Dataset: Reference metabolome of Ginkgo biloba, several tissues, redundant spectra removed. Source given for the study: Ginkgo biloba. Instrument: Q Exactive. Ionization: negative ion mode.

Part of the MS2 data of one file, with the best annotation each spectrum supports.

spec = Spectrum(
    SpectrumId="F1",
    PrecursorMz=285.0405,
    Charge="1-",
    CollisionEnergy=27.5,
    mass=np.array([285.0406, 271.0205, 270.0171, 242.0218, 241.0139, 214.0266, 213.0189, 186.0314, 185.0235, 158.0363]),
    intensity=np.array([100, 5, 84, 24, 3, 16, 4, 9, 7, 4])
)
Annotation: The ion is C15H9O6-.

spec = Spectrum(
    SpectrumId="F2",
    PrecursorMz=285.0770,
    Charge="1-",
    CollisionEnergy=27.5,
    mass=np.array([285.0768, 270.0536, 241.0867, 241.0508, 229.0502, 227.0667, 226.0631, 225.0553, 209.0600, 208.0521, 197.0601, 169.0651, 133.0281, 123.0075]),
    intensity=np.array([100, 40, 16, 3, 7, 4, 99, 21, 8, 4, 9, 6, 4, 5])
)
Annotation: The ion is C16H13O5-.
Peak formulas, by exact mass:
- 169.0651: C12H9O-
- 197.0601: C13H9O2- (loss of C3H4O3)
- 225.0553: C14H9O3- (loss of C2H4O2)
- 226.0631: C14H10O3-•
- 229.0502: C13H9O4- (loss of C3H4O)
- 241.0867: C15H13O3- (loss of CO2)
- 270.0536: C15H10O5-•
- 285.0768: C16H13O5- (precursor)

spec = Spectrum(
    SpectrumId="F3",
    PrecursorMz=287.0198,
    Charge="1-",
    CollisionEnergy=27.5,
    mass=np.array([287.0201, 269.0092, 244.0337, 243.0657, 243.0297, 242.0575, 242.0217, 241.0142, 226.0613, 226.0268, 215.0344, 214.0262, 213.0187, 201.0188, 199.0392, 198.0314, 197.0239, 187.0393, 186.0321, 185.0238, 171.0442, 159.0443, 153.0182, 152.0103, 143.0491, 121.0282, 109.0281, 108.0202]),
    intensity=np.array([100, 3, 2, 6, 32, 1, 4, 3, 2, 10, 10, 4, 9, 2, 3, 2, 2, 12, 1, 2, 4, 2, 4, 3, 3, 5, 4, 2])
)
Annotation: The ion is C14H7O7-.
Peak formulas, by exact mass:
- 187.0393: C11H7O3- (loss of C3O4)
- 215.0344: C12H7O4- (loss of C2O3)
- 243.0297: C13H7O5- (loss of CO2)
- 287.0201: C14H7O7- (precursor)

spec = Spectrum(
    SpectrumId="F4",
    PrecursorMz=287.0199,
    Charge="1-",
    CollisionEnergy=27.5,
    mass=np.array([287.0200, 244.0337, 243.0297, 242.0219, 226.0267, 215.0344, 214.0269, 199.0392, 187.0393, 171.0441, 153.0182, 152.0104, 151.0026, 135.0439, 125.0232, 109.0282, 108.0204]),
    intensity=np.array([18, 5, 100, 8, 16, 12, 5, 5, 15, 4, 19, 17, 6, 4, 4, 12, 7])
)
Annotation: The ion is C14H7O7-.
Peak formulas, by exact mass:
- 187.0393: C11H7O3- (loss of C3O4)
- 215.0344: C12H7O4- (loss of C2O3)
- 243.0297: C13H7O5- (loss of CO2)
- 287.0200: C14H7O7- (precursor)

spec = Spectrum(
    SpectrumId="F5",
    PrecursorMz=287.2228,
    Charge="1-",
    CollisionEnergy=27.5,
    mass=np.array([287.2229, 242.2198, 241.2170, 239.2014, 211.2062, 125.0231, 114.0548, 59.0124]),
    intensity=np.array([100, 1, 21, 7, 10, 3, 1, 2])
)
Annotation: The ion is C16H31O4-. Class: Fatty Acyls.
Peak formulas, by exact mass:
- 211.2062: C14H27O- (loss of C2H4O3)
- 239.2014: C15H27O2- (loss of CH4O2)
- 241.2170: C15H29O2- (loss of CH2O2)
- 287.2229: C16H31O4- (precursor)

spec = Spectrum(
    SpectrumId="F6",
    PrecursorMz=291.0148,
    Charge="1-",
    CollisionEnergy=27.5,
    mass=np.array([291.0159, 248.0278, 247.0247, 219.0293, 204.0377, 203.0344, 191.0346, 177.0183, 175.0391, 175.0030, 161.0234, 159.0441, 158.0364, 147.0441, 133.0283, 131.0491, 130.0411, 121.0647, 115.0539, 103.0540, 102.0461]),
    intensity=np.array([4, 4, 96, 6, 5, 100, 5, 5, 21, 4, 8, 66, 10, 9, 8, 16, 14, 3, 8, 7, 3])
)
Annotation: C13H7O8-; most likely C13H8O8 as [M-H]-. No structure assigned.
Peak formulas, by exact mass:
- 191.0346: C10H7O4- (loss of C3O4)
- 203.0344: C11H7O4- (loss of C2O4)
- 219.0293: C11H7O5- (loss of C2O3)
- 247.0247: C12H7O6- (loss of CO2)
- 291.0159: C13H7O8- (precursor)
Ranked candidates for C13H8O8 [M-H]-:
- 0.14 Brevifolincarboxylic acid, O=C1CC(C(=O)O)c2c1oc(=O)c1cc(O)c(O)c(O)c21
- 0.13 O=C(O)Cc1c2c3c(cc(O)c(O)c3oc1=O)C(=O)OC2
- 0.10 O=C(O)C1Cc2c(oc(=O)c3cc(O)c(O)c(O)c23)C1=O
- 0.63 other

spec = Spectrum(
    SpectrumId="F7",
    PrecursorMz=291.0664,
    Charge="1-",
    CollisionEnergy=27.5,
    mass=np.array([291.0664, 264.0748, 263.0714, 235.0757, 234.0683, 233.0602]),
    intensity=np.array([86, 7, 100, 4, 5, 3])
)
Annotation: C18H11O4-; most likely C18H12O4 as [M-H]-. No structure assigned.
Peak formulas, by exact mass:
- 235.0757: C16H11O2- (loss of C2O2)
- 263.0714: C17H11O3- (loss of CO)
- 291.0664: C18H11O4- (precursor)

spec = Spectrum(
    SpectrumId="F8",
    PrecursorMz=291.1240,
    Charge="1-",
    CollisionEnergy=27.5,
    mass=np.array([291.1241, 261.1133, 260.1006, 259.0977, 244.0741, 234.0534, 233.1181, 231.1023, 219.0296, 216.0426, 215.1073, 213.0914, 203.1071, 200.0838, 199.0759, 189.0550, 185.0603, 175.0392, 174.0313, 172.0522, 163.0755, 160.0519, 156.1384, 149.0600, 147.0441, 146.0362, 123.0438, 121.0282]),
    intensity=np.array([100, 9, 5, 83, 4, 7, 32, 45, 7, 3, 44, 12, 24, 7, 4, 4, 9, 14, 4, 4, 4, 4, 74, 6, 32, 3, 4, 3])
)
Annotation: The ion is C16H19O5-.
Peak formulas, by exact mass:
- 149.0600: C9H9O2-
- 185.0603: C12H9O2-
- 189.0550: C11H9O3-
- 199.0759: C13H11O2- (loss of C3H8O3)
- 203.1071: C13H15O2- (loss of C3H4O3)
- 213.0914: C14H13O2- (loss of C2H6O3)
- 215.1073: C14H15O2- (loss of C2H4O3)
- 219.0296: C11H7O5- (loss of C5H12)
- 231.1023: C14H15O3- (loss of C2H4O2)
- 233.1181: C14H17O3- (loss of C2H2O2)
- 259.0977: C15H15O4- (loss of CH4O)
- 261.1133: C15H17O4- (loss of CH2O)
- 291.1241: C16H19O5- (precursor)

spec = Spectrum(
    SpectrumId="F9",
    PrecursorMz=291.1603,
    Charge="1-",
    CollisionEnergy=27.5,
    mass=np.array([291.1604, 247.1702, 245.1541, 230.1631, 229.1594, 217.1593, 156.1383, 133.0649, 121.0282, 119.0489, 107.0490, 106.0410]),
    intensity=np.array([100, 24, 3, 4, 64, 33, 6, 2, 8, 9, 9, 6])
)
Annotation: C17H23O4-; most likely C17H24O4 as [M-H]-. No structure assigned.
Peak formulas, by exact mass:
- 217.1593: C15H21O- (loss of C2H2O3)
- 229.1594: C16H21O- (loss of CH2O3)
- 245.1541: C16H21O2- (loss of CH2O2)
- 247.1702: C16H23O2- (loss of CO2)
- 291.1604: C17H23O4- (precursor)

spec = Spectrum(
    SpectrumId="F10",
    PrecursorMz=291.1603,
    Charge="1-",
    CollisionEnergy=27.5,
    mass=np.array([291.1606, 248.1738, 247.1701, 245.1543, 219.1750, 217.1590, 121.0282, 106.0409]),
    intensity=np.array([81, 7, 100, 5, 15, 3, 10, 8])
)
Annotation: C17H23O4-; most likely C17H24O4 as [M-H]-. No structure assigned.
Peak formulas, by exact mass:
- 219.1750: C15H23O- (loss of C2O3)
- 245.1543: C16H21O2- (loss of CH2O2)
- 247.1701: C16H23O2- (loss of CO2)
- 291.1606: C17H23O4- (precursor)

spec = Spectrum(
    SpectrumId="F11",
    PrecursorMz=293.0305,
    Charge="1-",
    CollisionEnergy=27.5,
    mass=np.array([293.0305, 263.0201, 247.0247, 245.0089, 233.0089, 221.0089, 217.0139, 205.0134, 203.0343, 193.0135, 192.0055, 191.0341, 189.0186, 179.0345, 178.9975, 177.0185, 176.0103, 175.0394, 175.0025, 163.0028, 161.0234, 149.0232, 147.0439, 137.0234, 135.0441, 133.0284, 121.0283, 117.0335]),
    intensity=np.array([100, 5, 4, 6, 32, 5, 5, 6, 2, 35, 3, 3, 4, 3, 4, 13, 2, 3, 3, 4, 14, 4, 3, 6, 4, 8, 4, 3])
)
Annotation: The ion is C13H9O8-.
Peak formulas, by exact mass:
- 175.0394: C10H7O3-
- 179.0345: C9H7O4-
- 193.0135: C9H5O5-
- 203.0343: C11H7O4- (loss of C2H2O4)
- 247.0247: C12H7O6- (loss of CH2O2)
- 263.0201: C12H7O7- (loss of CH2O)
- 293.0305: C13H9O8- (precursor)

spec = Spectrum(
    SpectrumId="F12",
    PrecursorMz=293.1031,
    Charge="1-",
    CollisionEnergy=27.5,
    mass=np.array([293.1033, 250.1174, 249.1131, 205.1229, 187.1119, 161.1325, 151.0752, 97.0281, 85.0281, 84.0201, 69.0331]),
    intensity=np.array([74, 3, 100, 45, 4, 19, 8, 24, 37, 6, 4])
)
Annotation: C15H17O6-; most likely C15H18O6 as [M-H]-. No structure assigned.
Peak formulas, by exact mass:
- 205.1229: C13H17O2- (loss of C2O4)
- 249.1131: C14H17O4- (loss of CO2)
- 293.1033: C15H17O6- (precursor)

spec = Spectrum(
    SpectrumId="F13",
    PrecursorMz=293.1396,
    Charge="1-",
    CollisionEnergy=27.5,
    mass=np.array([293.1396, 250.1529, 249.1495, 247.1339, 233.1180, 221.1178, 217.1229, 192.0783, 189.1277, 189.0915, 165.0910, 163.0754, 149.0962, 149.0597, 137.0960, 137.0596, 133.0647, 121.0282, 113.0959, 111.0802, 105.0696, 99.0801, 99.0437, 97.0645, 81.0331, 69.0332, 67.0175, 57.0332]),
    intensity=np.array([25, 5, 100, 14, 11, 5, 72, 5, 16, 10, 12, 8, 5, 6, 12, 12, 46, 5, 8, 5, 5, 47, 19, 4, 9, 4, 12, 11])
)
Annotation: The ion is C16H21O5-.
Peak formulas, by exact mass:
- 189.0915: C12H13O2-
- 217.1229: C14H17O2- (loss of C2H4O3)
- 221.1178: C13H17O3- (loss of C3H4O2)
- 233.1180: C14H17O3- (loss of C2H4O2)
- 247.1339: C15H19O3- (loss of CH2O2)
- 249.1495: C15H21O3- (loss of CO2)
- 293.1396: C16H21O5- (precursor)

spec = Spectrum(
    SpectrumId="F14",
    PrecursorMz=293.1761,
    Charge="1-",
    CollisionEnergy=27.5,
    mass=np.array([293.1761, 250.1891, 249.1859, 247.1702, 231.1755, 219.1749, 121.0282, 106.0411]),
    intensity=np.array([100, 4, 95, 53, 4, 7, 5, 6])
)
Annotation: The ion is C17H25O4-.
Peak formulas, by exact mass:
- 219.1749: C15H23O- (loss of C2H2O3)
- 231.1755: C16H23O- (loss of CH2O3)
- 247.1702: C16H23O2- (loss of CH2O2)
- 249.1859: C16H25O2- (loss of CO2)
- 293.1761: C17H25O4- (precursor)

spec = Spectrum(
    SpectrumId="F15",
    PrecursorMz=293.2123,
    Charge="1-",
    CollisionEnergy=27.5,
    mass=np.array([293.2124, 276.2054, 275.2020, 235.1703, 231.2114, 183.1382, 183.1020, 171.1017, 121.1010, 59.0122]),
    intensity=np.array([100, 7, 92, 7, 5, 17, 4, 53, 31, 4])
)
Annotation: C18H30O3, seen as [M-H]-: FA 18:3;O. The places of the oxygens and of any double bond are not determined. Belongs to fatty acid.
Peak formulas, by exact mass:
- 231.2114: C17H27- (loss of CH2O3)
- 275.2020: C18H27O2- (loss of H2O)
- 293.2124: C18H29O3- (precursor)

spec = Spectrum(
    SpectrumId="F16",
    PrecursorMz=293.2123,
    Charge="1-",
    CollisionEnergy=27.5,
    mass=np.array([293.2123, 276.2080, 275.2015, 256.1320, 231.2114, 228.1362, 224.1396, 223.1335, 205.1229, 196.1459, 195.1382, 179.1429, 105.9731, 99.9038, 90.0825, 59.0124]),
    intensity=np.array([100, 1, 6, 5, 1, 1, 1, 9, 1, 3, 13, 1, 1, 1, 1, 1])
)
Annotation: Lipid FA 18:3;O (C18H30O3, [M-H]-), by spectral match.
Peak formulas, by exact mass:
- 223.1335: C13H19O3- (loss of C5H10)
- 275.2015: C18H27O2- (loss of H2O)
- 293.2123: C18H29O3- (precursor)

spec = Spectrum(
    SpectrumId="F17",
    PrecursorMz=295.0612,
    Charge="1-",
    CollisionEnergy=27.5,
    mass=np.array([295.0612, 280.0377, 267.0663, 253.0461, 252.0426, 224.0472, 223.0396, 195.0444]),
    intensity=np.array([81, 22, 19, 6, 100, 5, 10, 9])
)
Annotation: C17H11O5-; most likely C17H12O5 as [M-H]-. No structure assigned. Class: Isoflavonoids.
Peak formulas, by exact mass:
- 252.0426: C15H8O4-•
- 267.0663: C16H11O4- (loss of CO)
- 295.0612: C17H11O5- (precursor)
Ranked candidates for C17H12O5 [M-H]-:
- 0.25 Maximaisoflavone H, COc1ccc(-c2coc3c4c(ccc3c2=O)OCO4)cc1
- 0.09 3-(1,3-benzodioxol-5-yl)-8-methoxychromen-2-one, COc1cccc2cc(-c3ccc4c(c3)OCO4)c(=O)oc12
- 0.05 7-(4-methoxyphenyl)-[1,3]dioxolo[4,5-g]chromen-6-one, COc1ccc(-c2cc3cc4c(cc3oc2=O)OCO4)cc1
- 0.04 7-methoxy-6-phenyl-[1,3]dioxolo[4,5-g]chromen-8-one, COc1c(-c2ccccc2)oc2cc3c(cc2c1=O)OCO3
- 0.03 8-(4-methoxyphenyl)-[1,3]dioxolo[4,5-g]chromen-6-one, COc1ccc(-c2cc(=O)oc3cc4c(cc23)OCO4)cc1
- 0.54 other

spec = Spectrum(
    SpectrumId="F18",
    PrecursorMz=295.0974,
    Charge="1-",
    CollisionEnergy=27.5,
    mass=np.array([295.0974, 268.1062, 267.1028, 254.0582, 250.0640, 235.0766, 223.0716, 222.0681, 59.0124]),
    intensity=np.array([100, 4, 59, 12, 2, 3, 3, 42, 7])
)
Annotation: The ion is C18H15O4-.
Peak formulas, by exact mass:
- 222.0681: C15H10O2-•
- 235.0766: C16H11O2- (loss of C2H4O2)
- 254.0582: C15H10O4-•
- 267.1028: C17H15O3- (loss of CO)
- 295.0974: C18H15O4- (precursor)

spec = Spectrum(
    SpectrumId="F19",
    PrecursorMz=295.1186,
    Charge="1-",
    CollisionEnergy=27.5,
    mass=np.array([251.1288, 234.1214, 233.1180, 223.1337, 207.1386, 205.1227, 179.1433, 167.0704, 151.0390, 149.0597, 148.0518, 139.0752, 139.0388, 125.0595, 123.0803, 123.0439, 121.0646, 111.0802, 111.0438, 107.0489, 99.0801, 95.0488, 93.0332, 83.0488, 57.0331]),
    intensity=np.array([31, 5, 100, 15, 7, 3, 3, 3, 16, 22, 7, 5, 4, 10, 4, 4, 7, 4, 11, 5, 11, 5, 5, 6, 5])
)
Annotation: C15H19O6-; most likely C15H20O6 as [M-H]-. No structure assigned.
Peak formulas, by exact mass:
- 207.1386: C13H19O2- (loss of C2O4)
- 223.1337: C13H19O3- (loss of C2O3)
- 233.1180: C14H17O3- (loss of CH2O3)
- 251.1288: C14H19O4- (loss of CO2)

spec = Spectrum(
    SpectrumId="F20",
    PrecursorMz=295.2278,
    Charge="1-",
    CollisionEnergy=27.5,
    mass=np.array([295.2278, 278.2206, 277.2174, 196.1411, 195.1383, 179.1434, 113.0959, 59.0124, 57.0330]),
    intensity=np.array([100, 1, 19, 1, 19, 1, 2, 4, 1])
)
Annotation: C18H32O3, seen as [M-H]-: FA 18:2;O. Belongs to fatty acid.
Peak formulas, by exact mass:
- 179.1434: C12H19O-
- 195.1383: C12H19O2-
- 277.2174: C18H29O2- (loss of H2O)
- 295.2278: C18H31O3- (precursor)

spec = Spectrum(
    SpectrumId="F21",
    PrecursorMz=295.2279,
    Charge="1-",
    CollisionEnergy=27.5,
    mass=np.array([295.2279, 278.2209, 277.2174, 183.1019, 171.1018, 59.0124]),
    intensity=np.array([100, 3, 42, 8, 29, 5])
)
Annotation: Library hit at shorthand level: FA 18:2;O | C18H32O3 | [M-H]-.
Peak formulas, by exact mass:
- 277.2174: C18H29O2- (loss of H2O)
- 295.2279: C18H31O3- (precursor)

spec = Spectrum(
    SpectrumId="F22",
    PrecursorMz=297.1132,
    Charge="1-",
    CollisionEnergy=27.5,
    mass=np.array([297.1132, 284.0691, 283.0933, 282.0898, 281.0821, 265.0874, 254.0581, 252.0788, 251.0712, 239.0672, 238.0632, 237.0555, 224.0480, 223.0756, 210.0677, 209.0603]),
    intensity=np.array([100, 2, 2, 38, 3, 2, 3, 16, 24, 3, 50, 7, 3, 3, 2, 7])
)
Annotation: The ion is C18H17O4-.
Peak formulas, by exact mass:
- 209.0603: C14H9O2- (loss of C4H8O2)
- 237.0555: C15H9O3- (loss of C3H8O)
- 238.0632: C15H10O3-•
- 251.0712: C16H11O3- (loss of C2H6O)
- 252.0788: C16H12O3-•
- 281.0821: C17H13O4- (loss of CH4)
- 282.0898: C17H14O4-•
- 297.1132: C18H17O4- (precursor)
